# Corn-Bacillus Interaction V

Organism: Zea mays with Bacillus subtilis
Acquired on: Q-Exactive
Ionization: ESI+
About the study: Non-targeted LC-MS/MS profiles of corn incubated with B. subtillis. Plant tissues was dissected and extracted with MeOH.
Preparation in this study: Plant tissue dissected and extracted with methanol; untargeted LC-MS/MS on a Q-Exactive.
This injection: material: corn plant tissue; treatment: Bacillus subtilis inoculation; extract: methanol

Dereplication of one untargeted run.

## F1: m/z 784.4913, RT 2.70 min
83.8748 5
87.0450 11 C4H7O2+
89.0598 100 C4H9O2+
133.0860 80 C6H13O3+
134.0889 5
165.9256 5
177.1145 21 C11H15NO+•
307.1658 6
347.8780 6
746.9421 6
Assignment: The ion is C34H74NO18+. Class: Organooxygen compounds.

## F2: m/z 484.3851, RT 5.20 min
85.1021 21 C6H13+
89.0598 100 C4H9O2+
133.0859 56 C6H13O3+
177.1140 10
229.2187 11
334.2803 6
395.3103 6
467.3673 7
Assignment: C24H54NO8+; most likely C24H50O8 as [M+NH4]+. No structure assigned. Class: Organooxygen compounds.
Ranked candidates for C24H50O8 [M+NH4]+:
  CCCCCCCCCCOCCOCCOCCOCCOCCOCCOCCO: 49%
  CC(C)CCCCCCCOCCOCCOCCOCCOCCOCCOCCO: 4%
  something else: 47%

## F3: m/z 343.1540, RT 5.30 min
80.9485 5
89.0604 3
90.9772 5
105.0336 76 C7H5O+
106.0382 6
113.0597 11 C6H9O2+
129.9890 8
133.0873 3
163.0755 100 C10H11O2+
164.0812 12
Assignment: The ion is C20H23O5+. Class: Benzene and substituted derivatives. Possibly formed in the source.
